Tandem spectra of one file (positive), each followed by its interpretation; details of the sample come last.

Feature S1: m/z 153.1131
112.087:100[C5H10N3+ loss of C2H3N] 153.113:94[C7H13N4+ precursor] 110.071:45[C5H8N3+ loss of C2H5N] 110.035:43 70.065:39[C4H8N+ loss of C3H5N3] 111.091:33[C6H11N2+ loss of CH2N2] 112.018:28 111.079:26 85.076:25[C4H9N2+ loss of C3H4N2] 95.060:24[C5H7N2+ loss of C2H6N2] 136.087:22[C7H10N3+ loss of NH3] 89.002:18 69.045:13[C3H5N2+ loss of C4H8N2] 83.049:12 68.049:12[C4H6N+ loss of C3H7N3] 71.060:11[C3H7N2+ loss of C4H6N2] 126.102:9[C6H12N3+ loss of HCN] 117.959:8 83.060:7[C4H7N2+ loss of C3H6N2] 109.076:7[C6H9N2+ loss of CH4N2] 72.081:7[C4H10N+ loss of C3H3N3] 59.061:6[C2H7N2+ loss of C5H6N2] 128.045:6 55.054:6[C4H7+ loss of C3H6N4] 111.044:5 111.055:5 84.081:5[C5H10N+ loss of C2H3N3] 125.071:5 94.065:5[C6H8N+ loss of CH5N3] 56.050:5[C3H6N+ loss of C4H7N3] 135.970:5 79.054:4 125.081:4[C5H9N4+ loss of C2H4] 82.065:4[C5H8N+ loss of C2H5N3] 97.076:4[C5H9N2+ loss of C2H4N2] 93.070:4
-> Ion formula C7H13N4+; adduct and structure open. (p = 0.94). RT = 4.0 min

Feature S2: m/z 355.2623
355.262:100[C24H35O2+ precursor] 105.070:16[C8H9+] 81.070:14[C6H9+] 145.101:14[C11H13+] 159.117:13[C12H15+] 119.085:13[C9H11+] 107.085:13[C8H11+] 133.101:13[C10H13+] 213.164:11[C16H21+] 95.085:10[C7H11+] 93.070:9[C7H9+] 131.085:9[C10H11+] 147.117:9[C11H15+] 199.148:8[C15H19+] 157.101:7[C12H13+] 185.132:7[C14H17+] 337.251:7[C24H33O+ loss of H2O] 91.054:7[C7H7+] 121.101:7[C9H13+] 67.054:6[C5H7+] 143.085:6[C11H11+] 171.116:6[C13H15+] 55.054:6[C4H7+] 161.132:5[C12H17+] 239.179:5[C18H23+] 109.101:5[C8H13+] 227.179:5[C17H23+] 79.054:5[C6H7+] 245.153:5[C16H21O2+] 173.132:4[C13H17+] 241.194:4[C18H25+] 135.117:4[C10H15+] 117.070:4[C9H9+] 319.241:4[C24H31+ loss of 2 H2O] 211.148:3[C16H19+] 85.065:3[C5H9O+]
-> Ion formula C24H35O2+; adduct and structure open. Class: Steroids and steroid derivatives. (p = 1.00). RT = 4.0 min

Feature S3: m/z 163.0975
163.098:100[C8H11N4+ precursor] 122.071:72[C6H8N3+ loss of C2H3N] 54.034:49[C3H4N+] 81.045:42[C4H5N2+ loss of C4H6N2] 82.052:33 123.079:28[C6H9N3+•] 136.087:26[C7H10N3+ loss of HCN] 95.060:18[C5H7N2+ loss of C3H4N2] 140.082:11 121.076:10[C7H9N2+ loss of CH2N2] 146.071:7[C8H8N3+ loss of NH3] 120.055:7[C6H6N3+ loss of C2H5N] 97.076:7[C5H9N2+ loss of C3H2N2] 68.049:5[C4H6N+ loss of C4H5N3] 110.071:5[C5H8N3+ loss of C3H3N] 56.050:5[C3H6N+] 80.049:5[C5H6N+ loss of C3H5N3] 60.045:4 83.060:4[C4H7N2+ loss of C4H4N2] 85.048:3 105.044:3[C6H5N2+ loss of C2H6N2] 119.061:3[C7H7N2+ loss of CH4N2] 108.056:3[C5H6N3+ loss of C3H5N] 107.060:3[C6H7N2+ loss of C2H4N2] 109.076:3[C6H9N2+ loss of C2H2N2] 98.071:3 94.065:2 105.070:2 93.045:2 136.050:2 135.092:2 105.034:2 135.065:2 135.055:2 107.085:2 84.044:1
-> Ion formula C8H11N4+; adduct and structure open. (p = 1.00). RT = 4.0 min

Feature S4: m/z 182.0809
136.076:100[C8H10NO+ loss of CH2O2] 123.044:45[C7H7O2+ loss of C2H5NO] 165.054:38[C9H9O3+ loss of NH3] 119.049:34[C8H7O+ loss of CH5NO2] 91.054:26[C7H7+ loss of C2H5NO3] 147.044:17[C9H7O2+ loss of H2O + NH3] 95.049:12[C6H7O+ loss of C3H5NO2] 182.080:5[C9H12NO3+ precursor] 95.060:2 109.076:2 70.065:2 140.082:2 109.065:1 103.054:1 121.065:1 118.065:1 154.097:1 83.085:1 126.055:1 56.050:1 139.988:1 111.092:1 94.065:1
-> Ion formula C9H12NO3+; adduct and structure open. Class: Carboxylic acids and derivatives. (p = 1.00). RT = 4.0 min

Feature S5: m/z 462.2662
126.022:100[C2H8NO3S+] 462.266:99[C26H40NO4S+ precursor] 337.252:61[C24H33O+] 319.241:28[C24H31+] 105.070:24[C8H9+] 159.117:22[C12H15+] 209.132:21[C16H17+] 119.085:20[C9H11+] 157.101:19[C12H13+] 199.148:18[C15H19+] 107.085:18[C8H11+] 208.064:18[C7H14NO4S+] 145.101:17[C11H13+] 133.101:17[C10H13+] 81.070:16[C6H9+] 93.070:16[C7H9+] 185.132:15[C14H17+] 213.164:15[C16H21+] 131.085:14[C10H11+] 95.085:14[C7H11+] 227.143:14 147.117:13[C11H15+] 171.116:13[C13H15+] 143.085:11[C11H11+] 161.132:11[C12H17+] 91.054:10[C7H7+] 227.179:10[C17H23+] 67.054:10[C5H7+] 211.148:9[C16H19+] 183.117:9[C14H15+] 55.054:9[C4H7+] 109.101:9[C8H13+] 121.101:8[C9H13+] 79.054:8[C6H7+] 108.011:8[C2H6NO2S+] 135.117:8[C10H15+]
-> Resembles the [M+H-2H2O]+ spectrum of Taurocholic acid (CC(CCC(=O)NCCS(=O)(=O)O)C1CCC2C3C(O)CC4CC(O)CCC4(C)C3CC(O)C12C, m/z 480.2778); the precursor differs by -H2O. 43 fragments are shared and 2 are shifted. Ion formula C26H40NO4S+. RT = 4.0 min

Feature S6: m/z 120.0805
120.081:100[C8H10N+ precursor] 103.054:48[C8H7+ loss of NH3] 74.060:42 56.050:25[C3H6N+ loss of C5H4] 93.070:10[C7H9+ loss of HCN] 102.055:9 91.054:4[C7H7+ loss of CH3N] 84.044:2 93.045:2 57.034:1 72.081:1 95.049:1 60.045:1 53.039:1 118.065:1 92.049:1 102.091:1 77.038:1 66.034:1
-> Ion formula C8H10N+; adduct and structure open. May be an in-source fragment. (p = 1.00). RT = 4.0 min

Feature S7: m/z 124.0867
124.087:100[C6H10N3+ precursor] 83.060:11[C4H7N2+ loss of C2H3N] 81.045:6[C4H5N2+ loss of C2H5N] 96.044:5 107.060:4[C6H7N2+ loss of NH3] 80.049:3[C5H6N+ loss of CH4N2] 56.050:3[C3H6N+ loss of C3H4N2] 97.076:3[C5H9N2+ loss of HCN] 54.034:2[C3H4N+ loss of C3H6N2] 68.049:1[C4H6N+ loss of C2H4N2] 97.039:1 82.065:1[C5H8N+ loss of CH2N2] 70.065:1[C4H8N+ loss of C2H2N2]
-> Ion formula C6H10N3+; adduct and structure open. (p = 1.00). RT = 4.0 min

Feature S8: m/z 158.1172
112.112:100[C7H14N+ loss of CH2O2] 86.096:74[C5H12N+ loss of C3H4O2] 56.050:34[C3H6N+] 158.117:28[C8H16NO2+ precursor] 102.055:23[C4H8NO2+ loss of C4H8] 69.070:19[C5H9+ loss of C3H7NO2] 70.065:17[C4H8N+ loss of C4H8O2] 112.076:12[C6H10NO+ loss of C2H6O] 87.055:6 130.122:6[C7H16NO+ loss of CO] 84.081:5[C5H10N+ loss of C3H6O2] 102.091:4[C5H12NO+ loss of C3H4O] 98.060:3 84.044:3 100.076:2 116.070:2 55.054:2 57.070:2 83.085:2 140.071:2 130.065:2 95.085:2 59.060:1 67.054:1 72.081:1 74.024:1 58.065:1 98.096:1 74.060:1
-> Ion C8H16NO2+, likely [M+H]+ of C8H15NO2; structure open. Class: Carboxylic acids and derivatives. (p = 0.88). RT = 4.0 min.
Candidates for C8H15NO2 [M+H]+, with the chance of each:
- 2-(ethenylamino)-4-methylpentanoic acid, C=CNC(CC(C)C)C(=O)O (13%)
- 2-methyl-4-(2-methylpropyl)-1,3-oxazolidin-5-one, CC(C)CC1NC(C)OC1=O (4%)
- not listed (83%)

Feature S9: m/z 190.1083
190.109:100[C9H12N5+ precursor] 149.082:75[C7H9N4+ loss of C2H3N] 105.070:48 148.087:33[C8H10N3+ loss of CH2N2] 122.071:32[C6H8N3+ loss of C3H4N2] 150.090:32[C7H10N4+•] 162.054:29 121.966:28 163.097:23[C8H11N4+ loss of HCN] 110.071:23[C5H8N3+ loss of C4H4N2] 107.060:19[C6H7N2+ loss of C3H5N3] 81.045:18[C4H5N2+] 173.082:18[C9H9N4+ loss of NH3] 103.054:18 108.056:17[C5H6N3+ loss of C4H6N2] 80.049:17[C5H6N+] 67.029:16[C3H3N2+] 120.080:14 144.982:14 95.060:13[C5H7N2+ loss of C4H5N3] 136.087:13[C7H10N3+ loss of C2H2N2] 56.050:12[C3H6N+] 91.054:12 103.956:12 147.067:12[C7H7N4+ loss of C2H5N] 120.056:12[C6H6N3+ loss of C3H6N2] 68.050:11[C4H6N+] 124.087:10[C6H10N3+ loss of C3H2N2] 72.081:10 149.024:9 111.079:9 148.075:8[C7H8N4+•] 54.034:8[C3H4N+] 83.060:8[C4H7N2+] 135.066:7[C6H7N4+ loss of C3H5N] 107.049:7
-> Tentative composition C9H12N5+. (p = 0.69). RT = 4.0 min

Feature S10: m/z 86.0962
86.096:100[C5H12N+ precursor] 69.070:18[C5H9+ loss of NH3] 58.065:8[C3H8N+ loss of C2H4] 57.058:5 69.033:5 53.003:3 56.050:2[C3H6N+ loss of C2H6] 71.073:2 68.049:2 71.060:1 67.054:1 55.054:1
-> Ion formula C5H12N+; adduct and structure open. (p = 1.00). RT = 4.1 min

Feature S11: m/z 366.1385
186.076:100[C8H12NO4+] 138.055:97[C7H8NO2+] 144.065:87[C6H10NO3+] 204.086:83[C8H14NO5+] 126.055:69[C6H8NO2+] 96.044:34[C5H6NO+] 84.044:32[C4H6NO+] 60.045:31[C2H6NO+] 98.060:30[C5H8NO+] 366.138:25[C14H24NO10+ precursor] 168.065:20[C8H10NO3+] 97.028:19[C5H5O2+] 61.029:18[C2H5O2+] 85.028:14[C4H5O2+] 184.073:12[C9H12O4+•] 127.039:12[C6H7O3+] 108.044:11[C6H6NO+] 73.028:9[C3H5O2+] 109.028:8[C6H5O2+] 264.268:8 69.033:8[C4H5O+] 91.039:7[C3H7O3+] 81.033:6[C5H5O+] 80.049:5[C5H6N+] 86.096:4[C5H12N+] 68.050:4 72.044:4 81.070:3 99.044:3 55.055:2 114.055:2 82.065:2 70.065:2 284.294:1 125.000:1 69.070:1
-> Ion formula C14H24NO10+; adduct and structure open. Class: Organooxygen compounds. (p = 1.00). RT = 4.0 min

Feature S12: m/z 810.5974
184.073:100[C5H15NO4P+] 86.096:30[C5H12N+] 125.000:21[C2H6O4P+] 59.049:10[C3H7O+] 60.081:6[C3H10N+] 71.073:4 98.984:4 57.034:3 104.107:2 117.091:2 57.070:1 115.075:1 71.085:1 87.044:1 669.611:1 89.059:1
-> Fragments are those of a phosphatidylcholine. Mass fits PC 38:4, C46H84NO8P, as [M+H]+. Sum composition; the individual chains are not resolved. RT = 4.0 min

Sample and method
Source: Mus musculus
Mass spectrometer: Q Exactive
This injection: material: small intestine contents; treatment: uninfected control; method: C8 reverse phase, positive mode, Q Exactive ddMS2; time: 12 days post infection
Study: Mice GIMap Small-Intestine Positive
